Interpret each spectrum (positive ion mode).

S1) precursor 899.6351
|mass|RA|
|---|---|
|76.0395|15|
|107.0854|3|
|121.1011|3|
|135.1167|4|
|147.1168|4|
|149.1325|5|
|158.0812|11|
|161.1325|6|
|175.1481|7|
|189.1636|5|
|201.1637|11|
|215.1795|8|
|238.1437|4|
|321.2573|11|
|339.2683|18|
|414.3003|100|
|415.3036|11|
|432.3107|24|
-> Fragments: 432.3107 C26H42NO4+, 414.3003 C26H40NO3+, 339.2683 C24H35O+, 76.0395 C2H6NO2+. Ion formula C52H87N2O10+; adduct and structure open. Retention time: 263 s.
Structure candidates for C26H43NO5 [2M+H]+, most likely first: glycodeoxycholic acid, CC(CCC(=O)NCC(=O)O)C1CCC2C3CCC4CC(O)CCC4(C)C3CC(O)C12C: 0.30; Glycoursodeoxycholic acid, CC(CCC(=O)NCC(=O)O)C1CCC2C3C(O)CC4CC(O)CCC4(C)C3CCC12C: 0.29; Glycohyodeoxycholic acid, CC(CCC(=O)NCC(=O)O)C1CCC2C3CC(O)C4CC(O)CCC4(C)C3CCC12C: 0.04; not listed: 0.37

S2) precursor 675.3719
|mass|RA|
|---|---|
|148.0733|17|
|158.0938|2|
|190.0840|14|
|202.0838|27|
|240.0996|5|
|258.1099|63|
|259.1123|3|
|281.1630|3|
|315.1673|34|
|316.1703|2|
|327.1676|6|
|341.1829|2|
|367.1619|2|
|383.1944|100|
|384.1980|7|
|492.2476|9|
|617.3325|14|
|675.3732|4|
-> No confident match or formula. Retention time: 253 s.

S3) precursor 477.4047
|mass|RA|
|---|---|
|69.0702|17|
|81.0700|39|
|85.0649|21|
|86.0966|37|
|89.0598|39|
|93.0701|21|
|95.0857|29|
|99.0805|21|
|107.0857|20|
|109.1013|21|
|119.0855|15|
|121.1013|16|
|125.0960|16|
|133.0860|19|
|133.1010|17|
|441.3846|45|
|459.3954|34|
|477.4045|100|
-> Likely formula C29H52N2O3 ([M+H]+, ion C29H53N2O3+). Retention time: 241 s.
Structure candidates for C29H52N2O3 [M+H]+, most likely first: CC(CCC(=O)NCCCCCN)C1CCC2C3CC(O)C4CC(O)CCC4(C)C3CCC12C (in silico): 0.13; CC(CCC(=O)NCCCCCN)C1CCC2C3C(O)CC4CCCCC4(C)C3CC(O)C12C (in silico): 0.04; not listed: 0.83

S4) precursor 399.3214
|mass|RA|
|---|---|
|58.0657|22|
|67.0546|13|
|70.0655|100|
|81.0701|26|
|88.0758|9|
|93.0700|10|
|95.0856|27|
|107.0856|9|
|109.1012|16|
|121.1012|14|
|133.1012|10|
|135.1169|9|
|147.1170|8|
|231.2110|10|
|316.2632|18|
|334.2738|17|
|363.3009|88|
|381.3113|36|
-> Likely formula C22H42N2O4 ([M+H]+, ion C22H43N2O4+). Retention time: 236 s.

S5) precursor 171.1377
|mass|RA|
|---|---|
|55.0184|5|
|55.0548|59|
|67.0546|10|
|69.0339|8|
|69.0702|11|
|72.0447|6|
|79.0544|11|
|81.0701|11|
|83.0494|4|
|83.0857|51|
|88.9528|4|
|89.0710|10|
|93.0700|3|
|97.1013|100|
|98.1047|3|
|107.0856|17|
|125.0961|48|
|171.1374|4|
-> Ion formula C10H19O2+; adduct and structure open. Possibly formed in the source. Retention time: 240 s.

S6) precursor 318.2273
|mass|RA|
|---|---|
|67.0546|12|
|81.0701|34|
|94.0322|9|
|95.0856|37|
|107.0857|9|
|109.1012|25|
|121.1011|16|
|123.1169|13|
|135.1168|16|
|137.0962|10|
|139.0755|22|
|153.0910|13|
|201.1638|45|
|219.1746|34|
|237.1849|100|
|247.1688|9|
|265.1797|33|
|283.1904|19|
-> Likely formula C16H28O5 ([M+NH4]+, ion C16H32NO5+). Retention time: 240 s.

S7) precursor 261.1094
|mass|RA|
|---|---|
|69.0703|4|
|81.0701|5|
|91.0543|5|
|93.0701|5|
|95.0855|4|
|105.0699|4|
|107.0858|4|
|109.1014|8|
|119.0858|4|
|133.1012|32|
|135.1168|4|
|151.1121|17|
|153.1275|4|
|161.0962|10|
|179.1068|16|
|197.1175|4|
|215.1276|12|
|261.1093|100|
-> Ion formula C13H18NaO4+; adduct and structure open. This ion alone may not settle the call. Retention time: 225 s.

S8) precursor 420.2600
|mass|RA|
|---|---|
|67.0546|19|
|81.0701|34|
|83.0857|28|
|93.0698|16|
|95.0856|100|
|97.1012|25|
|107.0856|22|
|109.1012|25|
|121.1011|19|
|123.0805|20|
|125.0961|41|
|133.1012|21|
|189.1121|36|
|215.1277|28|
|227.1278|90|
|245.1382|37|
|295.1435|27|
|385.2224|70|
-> Fragment formulas: 385.2224 C20H33O7+, 227.1278 C12H19O4+, 125.0961 C8H13O+, 95.0856 C7H11+. Likely formula C20H34O8 ([M+NH4]+, ion C20H38NO8+). Retention time: 234 s.

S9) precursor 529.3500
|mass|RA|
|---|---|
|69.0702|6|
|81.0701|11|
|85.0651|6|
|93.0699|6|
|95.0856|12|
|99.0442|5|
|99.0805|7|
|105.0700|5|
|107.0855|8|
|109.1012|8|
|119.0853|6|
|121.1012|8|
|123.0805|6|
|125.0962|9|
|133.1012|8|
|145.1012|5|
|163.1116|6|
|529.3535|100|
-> Peaks explained: 125.0962 C8H13O+, 95.0856 C7H11+, 81.0701 C6H9+. Level 4: C32H48O6 | [M+H]+. Retention time: 259 s.

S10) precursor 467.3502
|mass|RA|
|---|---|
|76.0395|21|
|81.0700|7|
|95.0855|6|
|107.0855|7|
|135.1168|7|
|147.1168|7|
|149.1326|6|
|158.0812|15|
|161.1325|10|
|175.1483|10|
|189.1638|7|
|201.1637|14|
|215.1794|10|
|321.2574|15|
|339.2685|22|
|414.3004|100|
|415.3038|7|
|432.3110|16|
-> Tentative: Glycoursodeoxycholic acid (C26H43NO5, [M+NH4]+), CC(CCC(=O)NCC(=O)O)C1CCC2C3C(O)CC4CC(O)CCC4(C)C3CCC12C, or a close isomer. Retention time: 263 s.

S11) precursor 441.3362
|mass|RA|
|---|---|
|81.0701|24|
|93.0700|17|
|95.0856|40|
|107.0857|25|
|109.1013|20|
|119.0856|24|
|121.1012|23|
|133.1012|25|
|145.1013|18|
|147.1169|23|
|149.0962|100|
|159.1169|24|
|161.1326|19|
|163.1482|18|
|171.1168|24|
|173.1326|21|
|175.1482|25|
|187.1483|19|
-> Main product ions: 175.1482 C13H19+, 149.0962 C10H13O+, 133.1012 C10H13+, 107.0857 C8H11+, 95.0856 C7H11+, 81.0701 C6H9+. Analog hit: Trametenolic acid | CC(C)=CCCC(C(=O)O)C1CCC2(C)C3=C(CCC12C)C1(C)CCC(O)C(C)(C)C1CC3 | [M+H-H2O]+ | delta +1.9793 | +O -CH2. Ion formula C29H45O3+. The link is tentative. Retention time: 267 s.

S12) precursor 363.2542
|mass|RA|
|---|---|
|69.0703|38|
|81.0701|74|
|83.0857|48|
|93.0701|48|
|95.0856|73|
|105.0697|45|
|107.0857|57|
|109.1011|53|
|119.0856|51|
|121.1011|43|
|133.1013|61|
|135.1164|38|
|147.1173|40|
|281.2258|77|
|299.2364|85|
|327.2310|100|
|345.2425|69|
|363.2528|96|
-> Assigned ions: 327.2310 C22H31O2+, 299.2364 C21H31O+. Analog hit: FA 18:2;O3 | [M+H-2H2O]+ | delta +70.0419 | +C4H6O. That gives C22H35O4+. The scaffold is a hypothesis. Retention time: 260 s.

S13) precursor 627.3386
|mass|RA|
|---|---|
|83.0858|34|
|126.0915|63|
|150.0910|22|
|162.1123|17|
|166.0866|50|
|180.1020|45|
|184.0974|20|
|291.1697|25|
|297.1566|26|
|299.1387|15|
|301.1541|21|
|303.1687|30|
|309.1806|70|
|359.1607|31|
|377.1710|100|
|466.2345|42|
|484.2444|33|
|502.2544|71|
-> Likely formula C33H46N4O8 ([M+H]+, ion C33H47N4O8+). Retention time: 227 s.

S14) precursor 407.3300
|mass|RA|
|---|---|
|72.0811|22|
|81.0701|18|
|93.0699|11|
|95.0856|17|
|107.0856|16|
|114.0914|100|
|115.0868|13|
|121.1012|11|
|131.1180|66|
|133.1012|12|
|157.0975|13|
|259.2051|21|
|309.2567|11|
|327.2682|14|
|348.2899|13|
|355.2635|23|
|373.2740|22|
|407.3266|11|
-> Ion formula C24H43N2O3+; adduct and structure open. Retention time: 271 s.

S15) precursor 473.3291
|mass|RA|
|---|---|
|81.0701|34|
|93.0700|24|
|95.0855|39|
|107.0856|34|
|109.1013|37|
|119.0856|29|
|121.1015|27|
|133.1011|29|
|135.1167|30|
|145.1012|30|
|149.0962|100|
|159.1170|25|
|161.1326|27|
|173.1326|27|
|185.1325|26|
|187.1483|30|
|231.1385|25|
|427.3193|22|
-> Likely formula C29H44O5 ([M+H]+, ion C29H45O5+). Retention time: 256 s.

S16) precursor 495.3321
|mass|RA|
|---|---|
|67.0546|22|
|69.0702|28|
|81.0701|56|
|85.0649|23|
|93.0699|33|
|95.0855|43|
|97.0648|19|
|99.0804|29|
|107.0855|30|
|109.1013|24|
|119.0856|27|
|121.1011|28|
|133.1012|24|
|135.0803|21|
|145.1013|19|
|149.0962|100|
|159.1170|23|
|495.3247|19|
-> Fragments: 149.0962 C10H13O+, 107.0855 C8H11+, 99.0804 C6H11O+, 95.0855 C7H11+, 93.0699 C7H9+, 81.0701 C6H9+. Level 3: related to the [M+H]+ ion of carbenoxolone, CC1(C(=O)O)CCC2(C)CCC3(C)C(=CC(=O)C4C5(C)CCC(OC(=O)CCC(=O)O)C(C)(C)C5CCC43C)C2C1, with -C6H4 (-76.0313 Da). Formula C28H46O7, [M+H]+. The formula is firmer than the structure. Retention time: 266 s.

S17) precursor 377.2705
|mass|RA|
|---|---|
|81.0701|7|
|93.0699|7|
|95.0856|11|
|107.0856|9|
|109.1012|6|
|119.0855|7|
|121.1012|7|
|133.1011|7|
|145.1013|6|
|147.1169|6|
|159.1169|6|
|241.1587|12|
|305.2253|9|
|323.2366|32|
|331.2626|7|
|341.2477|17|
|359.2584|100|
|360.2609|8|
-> Fragments: 359.2584 C23H35O3+, 323.2366 C23H31O+. Level 3: related to the [M+H-H2O]+ ion of aphidicolin, CC1(CO)C(O)CCC2(C)C1CCC1CC3CC12CCC3(O)CO, with +C3H4O (+56.0262 Da). Ion formula C23H37O4+. The link is tentative. Retention time: 266 s.

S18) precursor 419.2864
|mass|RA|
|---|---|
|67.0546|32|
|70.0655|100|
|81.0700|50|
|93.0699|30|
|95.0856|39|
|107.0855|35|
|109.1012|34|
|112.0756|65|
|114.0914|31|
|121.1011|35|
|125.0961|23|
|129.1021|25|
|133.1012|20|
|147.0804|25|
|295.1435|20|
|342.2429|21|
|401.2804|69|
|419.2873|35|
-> Assigned ions: 401.2804 C24H37N2O3+, 112.0756 C6H10NO+, 70.0655 C4H8N+. Ion formula C24H39N2O4+; adduct and structure open. Retention time: 262 s.

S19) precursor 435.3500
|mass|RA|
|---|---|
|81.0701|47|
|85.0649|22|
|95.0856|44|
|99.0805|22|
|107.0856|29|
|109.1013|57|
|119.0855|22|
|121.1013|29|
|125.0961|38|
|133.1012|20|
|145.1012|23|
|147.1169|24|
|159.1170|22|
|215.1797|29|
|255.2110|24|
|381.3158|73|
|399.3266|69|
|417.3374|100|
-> Ion formula C27H47O4+; adduct and structure open. Likely class: Steroids and steroid derivatives. Retention time: 279 s.

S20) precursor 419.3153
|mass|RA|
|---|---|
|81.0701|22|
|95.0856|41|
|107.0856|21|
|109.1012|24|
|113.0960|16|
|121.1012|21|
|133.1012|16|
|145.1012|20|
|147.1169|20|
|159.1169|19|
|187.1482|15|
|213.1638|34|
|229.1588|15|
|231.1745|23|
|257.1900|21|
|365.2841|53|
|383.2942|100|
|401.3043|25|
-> Fragments: 383.2942 C26H39O2+, 365.2841 C26H37O+. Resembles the [M+H-2H2O]+ spectrum of 5beta-Bufol (CC(CCCC(C)(O)CO)C1CCC2C3C(O)CC4CC(O)CCC4(C)C3CC(O)C12C, m/z 417.3363); the precursor differs by +O -CH2. Ion formula C26H43O4+. The link is tentative. Retention time: 276 s.

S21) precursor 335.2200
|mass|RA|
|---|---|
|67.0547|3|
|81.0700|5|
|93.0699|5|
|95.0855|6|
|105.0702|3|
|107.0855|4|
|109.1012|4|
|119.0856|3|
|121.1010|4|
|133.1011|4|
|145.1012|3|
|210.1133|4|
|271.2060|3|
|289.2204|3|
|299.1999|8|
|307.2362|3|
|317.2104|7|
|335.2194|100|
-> Fragment formulas: 317.2104 C20H29O3+, 299.1999 C20H27O2+, 95.0855 C7H11+. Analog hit: FA 18:2;O3 | [M+H-2H2O]+ | delta +42.0106 | +C2H2O. That gives C20H31O4+. The formula is firmer than the structure. Retention time: 259 s.

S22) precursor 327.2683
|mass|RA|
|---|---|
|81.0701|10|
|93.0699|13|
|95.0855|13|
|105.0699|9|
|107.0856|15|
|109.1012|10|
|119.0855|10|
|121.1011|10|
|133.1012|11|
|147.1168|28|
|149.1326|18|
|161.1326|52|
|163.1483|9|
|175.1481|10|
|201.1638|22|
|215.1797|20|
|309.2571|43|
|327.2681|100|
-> Ion formula C23H35O+; adduct and structure open. Retention time: 272 s.

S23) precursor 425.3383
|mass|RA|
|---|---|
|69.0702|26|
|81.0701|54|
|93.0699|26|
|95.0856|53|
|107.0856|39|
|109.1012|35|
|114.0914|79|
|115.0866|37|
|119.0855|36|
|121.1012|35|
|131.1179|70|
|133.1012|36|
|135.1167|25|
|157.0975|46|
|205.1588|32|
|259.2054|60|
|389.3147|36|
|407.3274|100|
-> Ion formula probably C24H45N2O4+. Retention time: 268 s.

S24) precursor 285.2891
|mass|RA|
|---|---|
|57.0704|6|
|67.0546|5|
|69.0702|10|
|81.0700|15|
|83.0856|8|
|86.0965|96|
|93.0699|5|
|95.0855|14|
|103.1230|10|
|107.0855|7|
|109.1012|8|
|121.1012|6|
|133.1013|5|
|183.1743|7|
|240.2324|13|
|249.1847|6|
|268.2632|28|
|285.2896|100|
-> Likely formula C17H36N2O ([M+H]+, ion C17H37N2O+). Retention time: 265 s.

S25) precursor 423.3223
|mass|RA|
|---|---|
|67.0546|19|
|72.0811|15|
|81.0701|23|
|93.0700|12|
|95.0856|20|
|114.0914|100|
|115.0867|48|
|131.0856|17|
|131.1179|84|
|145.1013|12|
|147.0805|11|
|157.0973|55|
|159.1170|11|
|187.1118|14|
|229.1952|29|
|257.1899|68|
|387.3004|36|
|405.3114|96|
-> Likely formula C24H42N2O4 ([M+H]+, ion C24H43N2O4+). Retention time: 251 s.

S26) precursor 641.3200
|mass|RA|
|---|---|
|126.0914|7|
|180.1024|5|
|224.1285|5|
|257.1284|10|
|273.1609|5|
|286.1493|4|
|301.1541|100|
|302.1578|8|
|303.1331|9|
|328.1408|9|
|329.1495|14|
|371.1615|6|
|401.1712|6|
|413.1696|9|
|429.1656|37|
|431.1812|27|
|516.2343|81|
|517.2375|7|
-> Unassigned. Retention time: 253 s.

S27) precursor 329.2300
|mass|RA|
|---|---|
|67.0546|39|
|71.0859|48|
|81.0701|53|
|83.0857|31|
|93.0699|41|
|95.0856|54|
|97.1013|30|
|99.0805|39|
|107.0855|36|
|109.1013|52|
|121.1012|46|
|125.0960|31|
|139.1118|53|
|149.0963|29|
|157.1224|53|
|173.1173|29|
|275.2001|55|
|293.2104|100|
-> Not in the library, but it fragments like FA 18:1;O2 offset by +13.9793 = +O -H2. Formula C18H32O5, [M+H]+. The formula is firmer than the structure. Retention time: 244 s.

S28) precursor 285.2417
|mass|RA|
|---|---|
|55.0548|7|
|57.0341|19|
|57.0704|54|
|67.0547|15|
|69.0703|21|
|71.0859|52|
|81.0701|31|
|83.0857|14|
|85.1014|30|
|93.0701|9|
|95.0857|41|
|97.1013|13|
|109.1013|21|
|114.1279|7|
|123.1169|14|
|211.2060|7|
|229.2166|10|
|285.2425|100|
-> Assigned ions: 71.0859 C5H11+, 57.0704 C4H9+. Ion formula C17H33O3+; adduct and structure open. Retention time: 286 s.

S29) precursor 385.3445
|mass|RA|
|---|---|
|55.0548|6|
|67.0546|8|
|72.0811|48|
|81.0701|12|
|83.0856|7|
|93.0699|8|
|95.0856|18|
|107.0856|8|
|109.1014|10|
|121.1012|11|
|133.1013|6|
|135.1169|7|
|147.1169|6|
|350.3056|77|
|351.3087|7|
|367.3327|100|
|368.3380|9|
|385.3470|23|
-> Likely formula C22H44N2O3 ([M+H]+, ion C22H45N2O3+). Retention time: 256 s.

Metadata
Organism or sample type: Homo sapiens
Instrument: Q Exactive
Material: feces
Method: C18 positive ESI, Q Exactive
Clinical group: healthy
Extract: ethanol-water (9:1)
Data set: Amerindians UrbanizationGradient
